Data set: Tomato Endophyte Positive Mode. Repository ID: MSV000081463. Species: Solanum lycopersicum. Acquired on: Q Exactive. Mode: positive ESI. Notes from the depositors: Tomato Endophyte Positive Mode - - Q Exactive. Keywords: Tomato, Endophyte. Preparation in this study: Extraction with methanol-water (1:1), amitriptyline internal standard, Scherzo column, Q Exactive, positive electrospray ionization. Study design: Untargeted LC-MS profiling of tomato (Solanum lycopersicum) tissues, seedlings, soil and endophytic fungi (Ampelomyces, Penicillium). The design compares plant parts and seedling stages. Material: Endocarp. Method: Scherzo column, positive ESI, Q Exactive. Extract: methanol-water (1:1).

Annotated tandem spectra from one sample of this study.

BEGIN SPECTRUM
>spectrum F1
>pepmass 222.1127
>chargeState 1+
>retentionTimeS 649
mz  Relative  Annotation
91.0544  36.9  C7H7+
107.0493  6.5  C7H7O+
118.0415  12.6  C8H6O+•
119.0494  63.6  C8H7O+
135.0442  34.0  C8H7O2+
163.0393  16.1  C9H7O3+
176.0704  2.3
178.1230  47.3  C11H16NO+
204.0664  2.4
222.1130  100.0  precursor
END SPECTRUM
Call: Composition C12H16NO3+; not identified further. Confidence 1.00.

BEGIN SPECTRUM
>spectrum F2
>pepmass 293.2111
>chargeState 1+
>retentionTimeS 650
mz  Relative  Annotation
79.0546  22.0  C6H7+
81.0702  27.2  C6H9+
93.0701  24.2  C7H9+
95.0494  27.6  C6H7O+
95.0857  24.3  C7H11+
107.0857  24.2  C8H11+
149.0964  19.0  C10H13O+
151.1121  40.8  C10H15O+
275.2007  55.3  C18H27O2+
293.2109  100.0  precursor
END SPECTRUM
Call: Composition C18H29O3+; not identified further. Likely class: Fatty Acyls. Confidence 1.00.

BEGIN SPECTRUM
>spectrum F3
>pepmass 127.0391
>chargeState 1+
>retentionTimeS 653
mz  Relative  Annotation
71.0496  13.4  C4H7O+
81.0338  14.2  C5H5O+
81.0702  3.3
85.0287  2.9  C4H5O2+
99.0443  22.4  C5H7O2+
109.0287  13.4  C6H5O2+
109.0649  2.3
110.0240  1.7
116.9721  1.6
127.0393  100.0  precursor
END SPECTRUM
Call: Composition C6H7O3+; not identified further. Confidence 1.00.

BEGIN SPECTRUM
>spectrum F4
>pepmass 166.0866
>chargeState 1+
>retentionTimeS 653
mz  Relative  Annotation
80.0498  12.3  C5H6N+
87.0443  8.0  C4H7O2+
115.9643  13.4
116.9721  10.2
120.0810  26.3  C8H10N+
133.9749  6.4
136.0760  31.6  C8H10NO+
142.9672  7.0
161.0124  6.0
166.0866  100.0  precursor
END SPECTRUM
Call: Composition C9H12NO2+; not identified further. Confidence 0.91.

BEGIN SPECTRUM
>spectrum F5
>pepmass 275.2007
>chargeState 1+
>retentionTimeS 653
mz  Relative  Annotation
81.0702  14.0  C6H9+
91.0544  21.9  C7H7+
105.0701  35.8  C8H9+
119.0858  24.7  C9H11+
131.0859  11.4  C10H11+
133.1015  29.7  C10H13+
145.1014  12.3  C11H13+
147.1171  25.0  C11H15+
159.1172  12.2  C12H15+
275.2007  100.0  precursor
END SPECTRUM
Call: Composition C18H27O2+; not identified further. Likely class: Fatty Acyls. Confidence 1.00.

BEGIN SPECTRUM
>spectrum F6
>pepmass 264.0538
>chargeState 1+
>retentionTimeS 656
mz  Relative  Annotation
86.9902  4.8  C3H3OS+
100.0395  5.9  C4H6NO2+
112.0217  20.3  C5H6NS+
128.0345  7.0  C5H6NO3+
140.0167  25.1  C6H6NOS+
158.0274  15.4  C6H8NO2S+
186.0223  100.0  C7H8NO3S+
200.0379  13.5  C8H10NO3S+
218.0488  34.8  C8H12NO4S+
264.0541  10.9  precursor
END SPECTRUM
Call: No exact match. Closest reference: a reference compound, O=C(O)CCC(NC(CCS)C(=O)O)C(=O)O ([M+H]+ 266.0693), shifted by -2.0157 (-H2). Ion C9H14NO6S+, neutral C9H13NO6S. The scaffold is a hypothesis.

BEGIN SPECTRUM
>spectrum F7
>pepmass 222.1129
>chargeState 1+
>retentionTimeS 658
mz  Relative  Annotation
91.0544  41.1  C7H7+
107.0494  5.8  C7H7O+
118.0416  12.0  C8H6O+•
119.0494  66.5  C8H7O+
135.0443  35.2  C8H7O2+
163.0394  18.3  C9H7O3+
176.0712  2.6
178.1231  50.1  C11H16NO+
204.0660  2.7
222.1131  100.0  precursor
END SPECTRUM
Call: Composition C12H16NO3+; not identified further. Confidence 1.00.

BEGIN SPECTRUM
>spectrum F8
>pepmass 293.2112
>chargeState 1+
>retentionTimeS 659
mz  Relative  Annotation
79.0546  32.6  C6H7+
81.0702  38.3  C6H9+
93.0701  35.9  C7H9+
95.0857  42.8  C7H11+
105.0701  28.1  C8H9+
107.0857  49.1  C8H11+
137.0964  40.1  C9H13O+
151.1121  34.4  C10H15O+
275.2007  70.4  C18H27O2+
293.2115  100.0  precursor
END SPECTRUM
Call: Composition C18H29O3+; not identified further. Likely class: Fatty Acyls. Confidence 1.00.

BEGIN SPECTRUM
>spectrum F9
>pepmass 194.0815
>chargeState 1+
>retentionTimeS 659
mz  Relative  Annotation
80.0498  17.5  C5H6N+
87.0443  53.0  C4H7O2+
98.0603  10.3  C5H8NO+
107.0493  13.5  C7H7O+
108.0446  43.6  C6H6NO+
135.0443  100.0  C8H7O2+
136.0760  37.6  C8H10NO+
148.0759  18.7  C9H10NO+
166.0867  67.4  C9H12NO2+
194.0816  33.7  precursor
END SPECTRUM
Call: Composition C10H12NO3+; not identified further. Confidence 0.99.

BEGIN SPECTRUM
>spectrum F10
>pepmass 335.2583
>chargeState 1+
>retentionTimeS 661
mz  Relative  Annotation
79.0546  41.4  C6H7+
81.0702  92.2  C6H9+
91.0544  22.5  C7H7+
93.0701  57.8  C7H9+
95.0857  77.1  C7H11+
107.0858  34.2  C8H11+
109.1015  32.8  C8H13+
121.1014  24.4  C9H13+
135.1170  18.8  C10H15+
335.2592  100.0  precursor
END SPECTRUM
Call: Composition C21H35O3+; not identified further. Confidence 1.00.

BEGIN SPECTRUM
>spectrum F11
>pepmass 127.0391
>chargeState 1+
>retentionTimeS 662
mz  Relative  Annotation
71.0496  14.4  C4H7O+
81.0338  16.0  C5H5O+
81.0701  4.2
85.0287  3.4  C4H5O2+
97.0285  1.7  C5H5O2+
99.0442  23.4  C5H7O2+
109.0286  14.2  C6H5O2+
109.0649  2.1
110.0239  1.5
127.0392  100.0  precursor
END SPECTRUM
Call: Composition C6H7O3+; not identified further. Confidence 1.00.

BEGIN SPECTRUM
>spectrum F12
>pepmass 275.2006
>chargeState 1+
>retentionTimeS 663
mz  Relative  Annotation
81.0702  14.1  C6H9+
91.0544  28.5  C7H7+
93.0701  13.2  C7H9+
105.0701  45.9  C8H9+
107.0857  12.4  C8H11+
119.0858  31.7  C9H11+
133.1014  41.9  C10H13+
145.1014  17.8  C11H13+
147.1172  29.5  C11H15+
275.2007  100.0  precursor
END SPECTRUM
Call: Composition C18H27O2+; not identified further. Likely class: Fatty Acyls. Confidence 1.00.
